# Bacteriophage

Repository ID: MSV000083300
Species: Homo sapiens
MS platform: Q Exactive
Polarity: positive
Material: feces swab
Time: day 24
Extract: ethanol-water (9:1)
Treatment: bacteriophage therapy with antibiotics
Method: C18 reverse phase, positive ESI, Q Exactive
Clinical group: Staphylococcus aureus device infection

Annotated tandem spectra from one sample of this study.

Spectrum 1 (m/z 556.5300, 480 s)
peaks = [(55.0546, 6, "C4H7+"), (57.0706, 4, "C4H9+"), (60.0449, 27, "C2H6NO+"), (67.0547, 14, "C5H7+"), (69.0702, 14, "C5H9+"), (70.0654, 5, "C4H8N+"), (71.0857, 5, "C5H11+"), (81.0701, 18, "C6H9+"), (83.0857, 15, "C6H11+"), (95.0854, 21, "C7H11+"), (97.1012, 11, "C7H13+"), (109.1010, 9, "C8H13+"), (111.1167, 6, "C8H15+"), (123.1167, 6, "C9H15+"), (172.9052, 4), (233.2278, 5), (240.2692, 6, "C16H34N+"), (252.2690, 38, "C17H34N+"), (268.2635, 17, "C17H34NO+"), (270.2791, 55, "C17H36NO+"), (286.2742, 4, "C17H36NO2+"), (288.2908, 8, "C17H38NO2+"), (294.2803, 6, "C19H36NO+"), (312.2899, 9, "C19H38NO2+"), (520.5080, 25, "C34H66NO2+ (2 H2O lost)"), (529.2015, 4), (538.5198, 100, "C34H68NO3+ (H2O lost)"), (556.5298, 12, "precursor")]
-> Likely formula C34H69NO4 ([M+H]+, ion C34H70NO4+). (p = 0.99)

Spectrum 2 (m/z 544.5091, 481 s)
peaks = [(82.0655, 5, "C5H8N+"), (252.2683, 12, "C17H34N+"), (262.2541, 12, "C18H32N+"), (264.2688, 100, "C18H34N+"), (282.2805, 10, "C18H36NO+")]
-> Cer 18:1;O2/18:2, C36H67NO3, [M+H-H2O]+; ceramide by its class-specific fragments.

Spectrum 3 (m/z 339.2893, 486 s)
peaks = [(54.0602, 5), (55.0548, 19, "C4H7+"), (57.0340, 24, "C3H5O+"), (57.0705, 20, "C4H9+"), (67.0548, 13, "C5H7+"), (69.0702, 48, "C5H9+"), (71.0859, 11, "C5H11+"), (74.0333, 5), (79.0545, 10, "C6H7+"), (81.0700, 30, "C6H9+"), (83.0496, 5, "C5H7O+"), (83.0857, 37, "C6H11+"), (93.0701, 12, "C7H9+"), (95.0858, 37, "C7H11+"), (95.8680, 5), (97.1012, 22, "C7H13+"), (99.9970, 5), (107.0856, 7, "C8H11+"), (109.1013, 23, "C8H13+"), (121.1013, 20, "C9H13+"), (125.8574, 5), (135.1168, 17, "C10H15+"), (304.9632, 7), (339.2903, 100, "precursor")]
-> Likely formula C21H40O4 ([M+H-H2O]+, ion C21H39O3+). (p = 0.96)

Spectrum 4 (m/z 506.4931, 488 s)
peaks = [(222.7809, 7), (236.2402, 7), (250.2536, 11, "C17H32N+"), (264.2686, 100, "C18H34N+"), (282.2786, 13, "C18H36NO+"), (368.9419, 7)]
-> Fragments are those of a ceramide. Mass fits Cer 18:1;O2/15:0, C33H65NO3, as [M+H-H2O]+.

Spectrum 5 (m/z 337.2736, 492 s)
peaks = [(55.0548, 15, "C4H7+"), (57.0341, 12, "C3H5O+"), (57.0704, 5, "C4H9+"), (67.0546, 37, "C5H7+"), (69.0702, 29, "C5H9+"), (79.0543, 10, "C6H7+"), (81.0702, 50, "C6H9+"), (83.0858, 22, "C6H11+"), (91.0542, 5, "C7H7+"), (91.9073, 5), (93.0700, 10, "C7H9+"), (95.0857, 51, "C7H11+"), (97.1011, 10, "C7H13+"), (107.0860, 6, "C8H11+"), (109.1012, 20, "C8H13+"), (119.0859, 7, "C9H11+"), (121.1012, 12, "C9H13+"), (123.1169, 14, "C9H15+"), (133.1014, 8, "C10H13+"), (142.0890, 5), (147.1170, 8, "C11H15+"), (161.1329, 8, "C12H17+"), (163.1484, 6, "C12H19+"), (167.9568, 5), (245.2277, 8, "C18H29+ (C3H8O3 lost)"), (263.2376, 8, "C18H31O+ (C3H6O2 lost)"), (321.0938, 5), (337.2737, 100, "precursor")]
-> The ion is C21H37O3+. (p = 1.00)

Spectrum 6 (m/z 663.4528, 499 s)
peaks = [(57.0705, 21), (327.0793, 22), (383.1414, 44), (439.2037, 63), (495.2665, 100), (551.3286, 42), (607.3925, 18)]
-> No confident match or formula.

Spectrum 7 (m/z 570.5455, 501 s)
peaks = [(55.0549, 6, "C4H7+"), (57.0704, 8, "C4H9+"), (60.0449, 28, "C2H6NO+"), (67.0546, 10, "C5H7+"), (69.0703, 12, "C5H9+"), (70.0655, 8, "C4H8N+"), (71.0857, 5, "C5H11+"), (81.0702, 17, "C6H9+"), (83.0856, 20, "C6H11+"), (95.0856, 23, "C7H11+"), (97.1012, 14, "C7H13+"), (109.1013, 9, "C8H13+"), (111.1169, 4, "C8H15+"), (123.1167, 5, "C9H15+"), (254.2843, 8, "C17H36N+"), (266.2850, 33, "C18H36N+"), (268.2633, 11, "C17H34NO+"), (284.2954, 58, "C18H38NO+"), (286.2751, 6, "C17H36NO2+"), (302.3057, 5, "C18H40NO2+"), (326.3045, 9, "C20H40NO2+"), (516.5127, 6, "C35H66NO+ (3 H2O lost)"), (534.5258, 26, "C35H68NO2+ (2 H2O lost)"), (552.5353, 100, "C35H70NO3+ (H2O lost)"), (570.5497, 8, "precursor")]
-> Likely formula C35H71NO4 ([M+H]+, ion C35H72NO4+). (p = 0.97)

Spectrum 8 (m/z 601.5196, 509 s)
peaks = [(55.0549, 26, "C4H7+"), (57.0705, 12, "C4H9+"), (67.0547, 58, "C5H7+"), (69.0703, 42, "C5H9+"), (71.0859, 8, "C5H11+"), (79.0546, 21, "C6H7+"), (81.0701, 100, "C6H9+"), (83.0858, 36, "C6H11+"), (93.0700, 29, "C7H9+"), (95.0858, 99, "C7H11+"), (97.1015, 20, "C7H13+"), (104.9349, 6), (107.0858, 20, "C8H11+"), (109.1013, 54, "C8H13+"), (111.0804, 7, "C7H11O+"), (111.1169, 11, "C8H15+"), (119.0854, 8, "C9H11+"), (121.1017, 33, "C9H13+"), (123.1171, 17, "C9H15+"), (133.1016, 18, "C10H13+"), (135.1168, 24, "C10H15+"), (137.1330, 9, "C10H17+"), (147.1166, 11, "C11H15+"), (149.1327, 14, "C11H17+"), (161.1327, 8, "C12H17+"), (263.2371, 12, "C18H31O+"), (265.2515, 10), (420.3506, 8), (560.4979, 11), (566.3032, 8), (601.5228, 81, "precursor")]
-> The ion is C39H69O4+. (p = 0.99)

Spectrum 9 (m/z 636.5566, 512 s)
peaks = [(55.0548, 11, "C4H7+"), (57.0341, 5, "C3H5O+"), (57.0705, 9, "C4H9+"), (67.0547, 26, "C5H7+"), (69.0703, 33, "C5H9+"), (71.0860, 5, "C5H11+"), (79.0546, 9, "C6H7+"), (81.0702, 43, "C6H9+"), (83.0857, 28, "C6H11+"), (85.1013, 4, "C6H13+"), (93.0702, 12, "C7H9+"), (95.0856, 39, "C7H11+"), (97.0651, 5, "C6H9O+"), (97.1014, 21, "C7H13+"), (107.0859, 14, "C8H11+"), (109.1013, 24, "C8H13+"), (111.0802, 4, "C7H11O+"), (111.1170, 8, "C8H15+"), (119.0859, 5, "C9H11+"), (121.1013, 19, "C9H13+"), (123.1173, 10, "C9H15+"), (133.1019, 5, "C10H13+"), (135.1170, 14, "C10H15+"), (137.1326, 7, "C10H17+"), (149.1326, 7, "C11H17+"), (175.1481, 5, "C13H19+"), (263.2376, 10, "C18H31O+"), (337.2743, 67, "C21H37O3+"), (339.2900, 100, "C21H39O3+"), (601.5201, 38, "C39H69O4+ (H2O + NH3 lost)")]
-> DG 18:1_18:2, C39H70O5, [M+NH4]+; diacylglycerol by its class-specific fragments.

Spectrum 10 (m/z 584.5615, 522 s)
peaks = [(55.0548, 9, "C4H7+"), (57.0704, 8, "C4H9+"), (60.0450, 24, "C2H6NO+"), (67.0548, 9, "C5H7+"), (69.0704, 14, "C5H9+"), (70.0655, 5, "C4H8N+"), (71.0858, 4, "C5H11+"), (78.0216, 4), (81.0701, 21, "C6H9+"), (83.0859, 14, "C6H11+"), (85.1015, 4, "C6H13+"), (95.0858, 24, "C7H11+"), (97.1014, 9, "C7H13+"), (109.1016, 9, "C8H13+"), (111.1169, 7, "C8H15+"), (123.1177, 6, "C9H15+"), (233.2287, 6), (268.2640, 11, "C17H34NO+"), (268.2992, 8, "C18H38N+"), (280.3003, 40, "C19H38N+"), (298.3106, 66, "C19H40NO+"), (316.3233, 6), (333.8912, 6), (340.3221, 16, "C21H42NO2+"), (398.9731, 7), (457.2788, 5), (547.4417, 6), (548.5421, 27, "C36H70NO2+ (2 H2O lost)"), (566.5512, 100, "C36H72NO3+ (H2O lost)"), (584.5619, 10, "precursor")]
-> Likely formula C36H73NO4 ([M+H]+, ion C36H74NO4+). Class: Sphingolipids. (p = 0.99)

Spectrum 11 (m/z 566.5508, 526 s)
peaks = [(55.0549, 11, "C4H7+"), (60.0450, 33, "C2H6NO+"), (67.0548, 16, "C5H7+"), (69.0339, 7, "C4H5O+"), (69.0701, 9, "C5H9+"), (70.0654, 10, "C4H8N+"), (81.0702, 25, "C6H9+"), (83.0857, 13, "C6H11+"), (89.9557, 8), (91.9068, 8), (95.0857, 23, "C7H11+"), (97.1015, 13, "C7H13+"), (109.1015, 16, "C8H13+"), (111.1172, 7, "C8H15+"), (112.0857, 7), (254.2845, 10, "C17H36N+"), (266.2843, 37, "C18H36N+"), (282.2803, 16, "C18H36NO+"), (284.2955, 55, "C18H38NO+"), (302.3056, 10, "C18H40NO2+"), (548.5419, 100, "C36H70NO2+ (H2O lost)")]
-> Likely formula C36H71NO3 ([M+H]+, ion C36H72NO3+). Class: Sphingolipids. (p = 0.94)

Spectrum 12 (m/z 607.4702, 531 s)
peaks = [(55.9073, 7), (55.9707, 5), (133.1010, 7, "C10H13+"), (211.0942, 100, "C9H16NaO4+"), (513.3225, 10), (607.4686, 74, "precursor")]
-> The ion is C38H64NaO4+. (p = 0.93).
Structure candidates for C38H64O4 [M+Na]+, most likely first: CCC(CCC(C)C1CCC2C3CC=C4CC(OC(=O)CCCCCCCC(=O)O)CCC4(C)C3CCC12C)C(C)C: 33%; something else: 67%

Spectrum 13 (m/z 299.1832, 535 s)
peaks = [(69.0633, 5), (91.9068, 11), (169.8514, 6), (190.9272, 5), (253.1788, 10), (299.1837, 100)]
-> No annotation.

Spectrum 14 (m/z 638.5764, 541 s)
peaks = [(51.9379, 6), (55.0546, 7, "C4H7+"), (57.0339, 7, "C3H5O+"), (57.0704, 15, "C4H9+"), (67.0547, 12, "C5H7+"), (69.0702, 18, "C5H9+"), (71.0858, 7, "C5H11+"), (81.0701, 26, "C6H9+"), (83.0857, 23, "C6H11+"), (93.0699, 10, "C7H9+"), (95.0856, 26, "C7H11+"), (97.1010, 11, "C7H13+"), (109.1013, 11, "C8H13+"), (121.1013, 11, "C9H13+"), (123.1167, 8, "C9H15+"), (135.1167, 13, "C10H15+"), (339.2899, 100, "C21H39O3+"), (396.2350, 8), (603.5361, 26, "C39H71O4+ (H2O + NH3 lost)")]
-> Best ion formula, uncertain: C39H76NO5+.

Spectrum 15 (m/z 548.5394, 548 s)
peaks = [(82.0655, 5, "C5H8N+"), (236.2369, 5, "C16H30N+"), (252.2690, 11, "C17H34N+"), (264.2689, 100, "C18H34N+"), (282.2796, 12, "C18H36NO+")]
-> Fragments are those of a ceramide. Mass fits Cer 18:1;O2/18:0, C36H71NO3, as [M+H-H2O]+.

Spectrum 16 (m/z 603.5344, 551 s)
peaks = [(55.0547, 28, "C4H7+"), (57.0704, 42, "C4H9+"), (66.9836, 4), (67.0547, 61, "C5H7+"), (69.0703, 52, "C5H9+"), (71.0859, 28, "C5H11+"), (79.0545, 12, "C6H7+"), (81.0702, 87, "C6H9+"), (83.0857, 53, "C6H11+"), (85.1013, 15, "C6H13+"), (91.0542, 7, "C7H7+"), (93.0700, 20, "C7H9+"), (95.0857, 91, "C7H11+"), (97.1014, 48, "C7H13+"), (107.0858, 13, "C8H11+"), (109.1014, 36, "C8H13+"), (111.1169, 16, "C8H15+"), (121.1013, 36, "C9H13+"), (123.1168, 18, "C9H15+"), (125.1331, 4, "C9H17+"), (126.8695, 4), (135.1168, 29, "C10H15+"), (137.1326, 9, "C10H17+"), (149.1327, 11, "C11H17+"), (151.1479, 6, "C11H19+"), (153.1273, 4, "C10H17O+"), (163.1478, 8, "C12H19+"), (165.1633, 5, "C12H21+"), (169.1545, 4), (247.2428, 7, "C18H31+"), (263.2381, 8, "C18H31O+"), (265.2534, 19, "C18H33O+"), (267.2664, 5), (347.7343, 5), (603.5356, 100, "precursor")]
-> Likely formula C39H72O5 ([M+H-H2O]+, ion C39H71O4+). (p = 0.95)

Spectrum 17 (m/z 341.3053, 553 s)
peaks = [(55.0548, 4, "C4H7+"), (57.0341, 11, "C3H5O+"), (57.0705, 42, "C4H9+"), (67.0547, 8, "C5H7+"), (69.0703, 10, "C5H9+"), (70.0859, 4), (71.0859, 46, "C5H11+"), (81.0702, 15, "C6H9+"), (83.0858, 10, "C6H11+"), (85.1014, 22, "C6H13+"), (91.9018, 3), (95.0857, 18, "C7H11+"), (97.1013, 10, "C7H13+"), (109.1013, 14, "C8H13+"), (111.1169, 6, "C8H15+"), (123.1168, 5, "C9H15+"), (341.3055, 100, "precursor")]
-> The ion is C21H41O3+. Class: Glycerolipids. (p = 1.00)
